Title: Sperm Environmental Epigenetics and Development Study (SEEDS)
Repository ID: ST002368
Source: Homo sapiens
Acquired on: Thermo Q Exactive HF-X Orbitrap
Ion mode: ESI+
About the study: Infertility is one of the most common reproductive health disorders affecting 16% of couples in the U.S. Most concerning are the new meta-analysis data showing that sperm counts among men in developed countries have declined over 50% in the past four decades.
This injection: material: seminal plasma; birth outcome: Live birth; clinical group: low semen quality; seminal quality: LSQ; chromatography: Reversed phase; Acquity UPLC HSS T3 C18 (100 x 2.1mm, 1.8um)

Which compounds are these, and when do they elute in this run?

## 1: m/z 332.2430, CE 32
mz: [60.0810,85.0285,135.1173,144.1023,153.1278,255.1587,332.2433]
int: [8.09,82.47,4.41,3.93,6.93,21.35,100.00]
label: ["C3H10N+","C4H5O2+","C10H15+ loss of C7H19NO5","C7H14NO2+ loss of C10H20O3","C10H17O+ loss of C7H17NO4","C14H23O4+ loss of C3H11NO","C17H34NO5+ precursor"]
Annotation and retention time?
acylcarnitine; CAR 10:0;O; C17H33NO5; [M+H]+. It comes off at 8.0 min.

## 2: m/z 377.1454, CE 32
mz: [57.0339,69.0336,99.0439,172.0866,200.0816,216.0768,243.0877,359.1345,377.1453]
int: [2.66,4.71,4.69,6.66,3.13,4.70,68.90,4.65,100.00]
label: ["C3H5O+","C4H5O+","C5H7O2+","C10H10N3+","C11H10N3O+ loss of C6H11NO5","C11H10N3O2+ loss of C6H11NO4","C12H11N4O2+ loss of C5H10O4","C17H19N4O5+ loss of H2O","C17H21N4O6+ precursor"]
Annotation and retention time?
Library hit: Riboflavin; C17H20N4O6; [M+H]+; Cc1cc2nc3c(=O)[nH]c(=O)nc-3n(CC(O)C(O)C(O)CO)c2cc1C. (Organoheterocyclic compounds > Pteridines and derivatives). It comes off at 6.9 min.

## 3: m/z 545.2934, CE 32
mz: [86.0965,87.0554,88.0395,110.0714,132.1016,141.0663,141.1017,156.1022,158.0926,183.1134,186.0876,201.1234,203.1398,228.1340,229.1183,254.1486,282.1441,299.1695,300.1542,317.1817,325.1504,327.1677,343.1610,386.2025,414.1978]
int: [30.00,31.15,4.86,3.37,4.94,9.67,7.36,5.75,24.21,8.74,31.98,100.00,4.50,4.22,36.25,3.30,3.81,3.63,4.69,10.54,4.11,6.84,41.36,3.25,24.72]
label: ["C5H12N+","C3H7N2O+","C3H6NO2+",null,"C6H14NO2+","C6H9N2O2+","C7H13N2O+","C8H14NO2+","C6H12N3O2+","C9H15N2O2+","C7H12N3O3+","C9H17N2O3+","C9H19N2O3+","C10H18N3O3+","C10H17N2O4+",null,null,null,null,"C13H25N4O5+",null,null,"C14H23N4O6+",null,"C17H28N5O7+ loss of C6H13NO2"]
What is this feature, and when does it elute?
Ion C23H41N6O9+, likely [M+H]+ of C23H40N6O9; structure open. Confidence 0.99. It comes off at 7.7 min.

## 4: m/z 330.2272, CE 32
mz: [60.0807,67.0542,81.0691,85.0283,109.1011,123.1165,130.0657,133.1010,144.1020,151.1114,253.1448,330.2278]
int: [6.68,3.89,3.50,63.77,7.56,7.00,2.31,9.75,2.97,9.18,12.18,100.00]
label: ["C3H10N+","C5H7+","C6H9+","C4H5O2+","C8H13+","C9H15+",null,"C10H13+ loss of C7H19NO5","C7H14NO2+ loss of C10H18O3","C10H15O+ loss of C7H17NO4",null,"C17H32NO5+ precursor"]
Identity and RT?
Level 3: CAR 10:1;O | C17H31NO5 | [M+H]+. It comes off at 7.5 min.

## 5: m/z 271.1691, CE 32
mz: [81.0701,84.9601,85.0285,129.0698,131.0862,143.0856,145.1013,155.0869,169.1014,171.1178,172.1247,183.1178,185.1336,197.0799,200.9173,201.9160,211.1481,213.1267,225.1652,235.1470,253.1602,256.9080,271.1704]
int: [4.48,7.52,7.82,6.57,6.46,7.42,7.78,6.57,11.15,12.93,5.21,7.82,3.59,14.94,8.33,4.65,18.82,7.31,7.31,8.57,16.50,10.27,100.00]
label: ["C6H9+ loss of C12H14O2",null,"C4H5O2+ loss of C14H18","C10H9+ loss of C8H14O2","C10H11+ loss of C8H12O2","C11H11+ loss of C7H12O2","C11H13+ loss of C7H10O2",null,"C13H13+ loss of C5H10O2","C13H15+ loss of C5H8O2","C13H16+•","C14H15+ loss of C4H8O2","C14H17+ loss of C4H6O2",null,null,null,"C16H19+ loss of C2H4O2","C15H17O+ loss of C3H6O",null,null,null,null,"C18H23O2+ precursor"]
What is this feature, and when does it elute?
Ion formula C18H23O2+; adduct and structure open. Confidence 0.96. It comes off at 7.4 min.
Possible structures (probability): Tanzawaic acid A, Cc1ccc2c(c1C=CC=CC(=O)O)C(C)CC(C)C2 as [M+H]+ (0.15); Tanzawaic acid L, CC1=C(C=CC=CC(=O)O)C2C(C)CC(C)(O)CC2C=C1 as [M+H-H2O]+ (0.05); something else (0.80)

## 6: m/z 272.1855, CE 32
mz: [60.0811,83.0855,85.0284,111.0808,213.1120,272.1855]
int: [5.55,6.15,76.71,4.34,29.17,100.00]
label: ["C3H10N+","C6H11+ loss of C8H15NO4","C4H5O2+ loss of C10H21NO2","C7H11O+ loss of C7H15NO3","C11H17O4+ loss of C3H9N","C14H26NO4+ precursor"]
Which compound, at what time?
Fragments are those of a acylcarnitine. Mass fits CAR 7:1, C14H25NO4, as [M+H]+. It comes off at 6.6 min.

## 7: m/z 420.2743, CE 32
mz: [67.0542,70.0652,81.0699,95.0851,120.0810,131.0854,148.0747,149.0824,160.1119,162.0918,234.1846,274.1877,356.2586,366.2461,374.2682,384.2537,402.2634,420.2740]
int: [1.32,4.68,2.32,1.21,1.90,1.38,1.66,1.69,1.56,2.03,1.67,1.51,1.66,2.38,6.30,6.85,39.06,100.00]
label: [null,"C4H8N+","C6H9+",null,"C8H10N+",null,null,null,null,"C10H12NO+","C15H24NO+ loss of C9H14O4",null,"C23H34NO2+ loss of CH2O2 + H2O",null,"C23H36NO3+ loss of CH2O2","C24H34NO3+ loss of 2 H2O","C24H36NO4+ loss of H2O","C24H38NO5+ precursor"]
Annotation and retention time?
Ion C24H38NO5+, likely [M+H]+ of C24H37NO5; structure open. Confidence 0.86. It comes off at 8.4 min.
Possible structures for C24H37NO5 [M+H]+ (probability): Aspochalasin E, CC1=CC2C=C(C)C(C)C3C(CC(C)C)NC(=O)C23C(=O)CC(O)C(O)C(O)CC1 (0.15); something else (0.85)

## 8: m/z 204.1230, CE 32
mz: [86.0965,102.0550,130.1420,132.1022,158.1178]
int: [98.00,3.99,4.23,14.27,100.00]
label: ["C5H12N+ loss of C4H6O4",null,null,"C6H14NO2+ loss of C3H4O2","C8H16NO2+ loss of CH2O2"]
What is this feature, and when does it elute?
Ion formula C9H18NO4+; adduct and structure open. Likely class: Carboxylic acids and derivatives. Confidence 1.00. It comes off at 7.7 min.

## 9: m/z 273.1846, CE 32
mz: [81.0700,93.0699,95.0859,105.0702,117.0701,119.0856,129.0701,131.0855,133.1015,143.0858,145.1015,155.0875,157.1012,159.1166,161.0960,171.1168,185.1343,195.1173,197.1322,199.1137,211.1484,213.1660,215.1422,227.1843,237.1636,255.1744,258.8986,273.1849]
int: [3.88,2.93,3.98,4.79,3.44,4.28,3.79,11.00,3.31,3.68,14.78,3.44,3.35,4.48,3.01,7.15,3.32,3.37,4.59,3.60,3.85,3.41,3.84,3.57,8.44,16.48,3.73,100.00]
label: ["C6H9+ loss of C12H16O2","C7H9+ loss of C11H16O2","C7H11+ loss of C11H14O2","C8H9+ loss of C10H16O2","C9H9+ loss of C9H16O2","C9H11+ loss of C9H14O2","C10H9+ loss of C8H16O2","C10H11+ loss of C8H14O2","C10H13+ loss of C8H12O2","C11H11+ loss of C7H14O2","C11H13+ loss of C7H12O2",null,"C12H13+ loss of C6H12O2","C12H15+ loss of C6H10O2","C11H13O+ loss of C7H12O","C13H15+ loss of C5H10O2",null,"C15H15+ loss of C3H10O2","C15H17+ loss of C3H8O2",null,"C16H19+ loss of C2H6O2",null,null,null,"C18H21+ loss of 2 H2O","C18H23O+ loss of H2O",null,"C18H25O2+ precursor"]
What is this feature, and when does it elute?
Ion formula C18H25O2+; adduct and structure open. Confidence 1.00. It comes off at 7.6 min.

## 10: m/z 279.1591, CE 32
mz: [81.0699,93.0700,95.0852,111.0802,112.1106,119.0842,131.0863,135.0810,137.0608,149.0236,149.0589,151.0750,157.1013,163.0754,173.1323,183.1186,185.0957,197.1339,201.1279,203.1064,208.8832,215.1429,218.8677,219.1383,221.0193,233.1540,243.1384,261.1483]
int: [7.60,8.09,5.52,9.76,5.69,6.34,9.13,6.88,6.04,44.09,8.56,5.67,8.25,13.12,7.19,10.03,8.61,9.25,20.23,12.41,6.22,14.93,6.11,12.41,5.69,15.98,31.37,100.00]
label: ["C6H9+ loss of C10H14O4","C7H9+ loss of C9H14O4","C7H11+ loss of C9H12O4","C7H11O+ loss of C9H12O3",null,null,"C10H11+ loss of C6H12O4","C9H11O+ loss of C7H12O3","C8H9O2+ loss of C8H14O2","C8H5O3+ loss of C8H18O","C9H9O2+ loss of C7H14O2","C9H11O2+ loss of C7H12O2","C12H13+ loss of C4H10O4","C10H11O2+ loss of C6H12O2","C13H17+ loss of C3H6O4",null,"C13H13O+ loss of C3H10O3",null,"C14H17O+ loss of C2H6O3","C13H15O2+ loss of C3H8O2",null,"C15H19O+ loss of CH2O2 + H2O",null,"C14H19O2+ loss of C2H4O2",null,"C15H21O2+ loss of CH2O2","C16H19O2+ loss of 2 H2O","C16H21O3+ loss of H2O"]
Which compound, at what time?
Ion C16H23O4+, likely [M+H]+ of C16H22O4; structure open. Confidence 0.82. It comes off at 6.9 min.

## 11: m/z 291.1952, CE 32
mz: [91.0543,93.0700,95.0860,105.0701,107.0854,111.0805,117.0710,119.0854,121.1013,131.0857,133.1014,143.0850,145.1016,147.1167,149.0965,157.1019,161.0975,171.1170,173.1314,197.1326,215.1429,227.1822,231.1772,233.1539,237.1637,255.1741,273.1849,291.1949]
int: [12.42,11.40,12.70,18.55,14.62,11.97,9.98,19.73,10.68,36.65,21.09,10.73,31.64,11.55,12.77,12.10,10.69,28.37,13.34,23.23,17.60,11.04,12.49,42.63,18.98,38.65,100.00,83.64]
label: ["C7H7+","C7H9+ loss of C11H18O3","C7H11+ loss of C11H16O3","C8H9+ loss of C10H18O3","C8H11+ loss of C10H16O3","C7H11O+ loss of C11H16O2","C9H9+ loss of C9H18O3","C9H11+ loss of C9H16O3","C9H13+ loss of C9H14O3","C10H11+ loss of C8H16O3","C10H13+ loss of C8H14O3","C11H11+ loss of C7H16O3","C11H13+ loss of C7H14O3","C11H15+ loss of C7H12O3","C10H13O+ loss of C8H14O2","C12H13+ loss of C6H14O3",null,"C13H15+ loss of C5H12O3",null,"C15H17+ loss of C3H10O3","C15H19O+ loss of C3H8O2",null,null,"C15H21O2+ loss of C3H6O","C18H21+ loss of 3 H2O","C18H23O+ loss of 2 H2O","C18H25O2+ loss of H2O","C18H27O3+ precursor"]
Identity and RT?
Ion formula C18H27O3+; adduct and structure open. Confidence 0.99. It comes off at 7.5 min.

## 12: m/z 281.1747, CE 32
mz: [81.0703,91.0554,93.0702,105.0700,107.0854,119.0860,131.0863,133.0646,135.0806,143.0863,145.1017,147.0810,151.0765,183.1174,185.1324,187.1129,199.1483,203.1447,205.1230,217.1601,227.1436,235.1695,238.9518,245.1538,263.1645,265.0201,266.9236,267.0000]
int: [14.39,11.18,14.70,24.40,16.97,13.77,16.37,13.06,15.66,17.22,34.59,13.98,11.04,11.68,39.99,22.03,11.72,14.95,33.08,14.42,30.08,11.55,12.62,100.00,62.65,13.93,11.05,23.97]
label: ["C6H9+",null,"C7H9+ loss of C9H16O4","C8H9+ loss of C8H16O4","C8H11+ loss of C8H14O4","C9H11+ loss of C7H14O4","C10H11+ loss of C6H14O4","C9H9O+ loss of C7H16O3","C9H11O+ loss of C7H14O3","C11H11+ loss of C5H14O4","C11H13+ loss of C5H12O4","C10H11O+ loss of C6H14O3",null,"C14H15+ loss of C2H10O4","C14H17+ loss of C2H8O4","C13H15O+ loss of C3H10O3","C15H19+ loss of CH6O4",null,"C13H17O2+ loss of C3H8O2",null,"C16H19O+ loss of 3 H2O","C15H23O2+ loss of CH2O2",null,"C16H21O2+ loss of 2 H2O","C16H23O3+ loss of H2O",null,null,null]
What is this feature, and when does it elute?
Ion C16H25O4+, likely [M+H]+ of C16H24O4; structure open. Confidence 0.73. It comes off at 6.8 min.
Possible structures for C16H24O4 [M+H]+ (probability): CC1CCCC=CC2CC(O)CC2C(O)C=CC(=O)O1 (0.28); CC(=O)C=CC1CCC(=O)C1CCCCCCC(=O)O (0.05); something else (0.67)

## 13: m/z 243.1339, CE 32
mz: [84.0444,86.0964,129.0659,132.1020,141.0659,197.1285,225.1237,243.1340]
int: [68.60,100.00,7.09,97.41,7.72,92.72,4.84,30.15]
label: ["C4H6NO+ loss of C7H13NO3","C5H12N+ loss of C6H7NO4","C5H9N2O2+ loss of C6H10O2","C6H14NO2+ loss of C5H5NO2","C6H9N2O2+ loss of C5H10O2","C10H17N2O2+ loss of CH2O2","C11H17N2O3+ loss of H2O","C11H19N2O4+ precursor"]
Which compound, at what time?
Ion formula C11H19N2O4+; adduct and structure open. Likely class: Carboxylic acids and derivatives. Confidence 1.00. It comes off at 6.6 min.

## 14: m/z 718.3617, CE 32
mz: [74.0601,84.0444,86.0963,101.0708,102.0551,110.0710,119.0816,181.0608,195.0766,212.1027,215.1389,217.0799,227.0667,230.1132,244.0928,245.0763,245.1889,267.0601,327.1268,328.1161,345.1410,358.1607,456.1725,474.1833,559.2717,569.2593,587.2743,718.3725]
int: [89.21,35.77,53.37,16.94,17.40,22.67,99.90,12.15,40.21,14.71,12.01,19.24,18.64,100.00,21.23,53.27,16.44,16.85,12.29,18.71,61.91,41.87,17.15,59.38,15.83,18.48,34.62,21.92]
label: ["C3H8NO+","C4H6NO+","C5H12N+","C4H9N2O+","C4H8NO2+","C5H8N3+","C4H11N2O2+","C8H9N2O3+","C9H11N2O3+","C9H14N3O3+","C10H19N2O3+","C6H11N5O4+•","C9H11N2O5+","C9H16N3O4+","C9H14N3O5+","C9H13N2O6+","C15H23N3+•","C9H9N5O5+•","C8H19N6O8+","C14H14N7O3+","C13H21N4O7+",null,null,"C18H28N5O10+","C23H39N6O10+ loss of C7H13NO3",null,"C20H41N7O13+•",null]
What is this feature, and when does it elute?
Ion C30H52N7O13+, likely [M+H]+ of C30H51N7O13; structure open. Likely class: Carboxylic acids and derivatives. Confidence 0.99. It comes off at 7.7 min.

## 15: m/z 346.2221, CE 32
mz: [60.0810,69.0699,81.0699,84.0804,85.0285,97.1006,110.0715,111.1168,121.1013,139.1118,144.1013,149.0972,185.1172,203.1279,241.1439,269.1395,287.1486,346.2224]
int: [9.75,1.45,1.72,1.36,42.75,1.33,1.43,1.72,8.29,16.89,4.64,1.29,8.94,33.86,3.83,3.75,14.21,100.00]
label: ["C3H10N+",null,"C6H9+",null,"C4H5O2+",null,null,"C8H15+","C9H13+","C9H15O+","C7H14NO2+",null,"C10H17O3+ loss of C7H15NO3","C10H19O4+ loss of C7H13NO2","C13H21O4+ loss of C4H11NO2","C14H21O5+ loss of C3H11NO","C14H23O6+ loss of C3H9N","C17H32NO6+ precursor"]
Identity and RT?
Lipid: CAR 10:1;O2 (C17H31NO6, [M+H]+). It comes off at 7.9 min.

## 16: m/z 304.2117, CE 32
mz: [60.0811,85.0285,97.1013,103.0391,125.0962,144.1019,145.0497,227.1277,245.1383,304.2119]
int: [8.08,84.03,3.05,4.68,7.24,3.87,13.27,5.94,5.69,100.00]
label: ["C3H10N+","C4H5O2+",null,"C4H7O3+","C8H13O+ loss of C7H17NO4","C7H14NO2+ loss of C8H16O3","C6H9O4+ loss of C9H21NO","C12H19O4+ loss of C3H11NO","C12H21O5+ loss of C3H9N","C15H30NO5+ precursor"]
Which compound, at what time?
CAR 8:0;O, C15H29NO5, [M+H]+; acylcarnitine by its class-specific fragments. Only the carbons, unsaturation and extra oxygens of the chain are known. It comes off at 7.2 min.

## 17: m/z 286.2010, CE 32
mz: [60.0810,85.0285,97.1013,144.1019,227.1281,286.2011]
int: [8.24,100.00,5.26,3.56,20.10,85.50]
label: ["C3H10N+","C4H5O2+","C7H13+ loss of C8H15NO4",null,"C12H19O4+ loss of C3H9N","C15H28NO4+ precursor"]
What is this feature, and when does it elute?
Ion formula C15H28NO4+; adduct and structure open. Likely class: Fatty Acyls. Confidence 1.00. It comes off at 8.2 min.
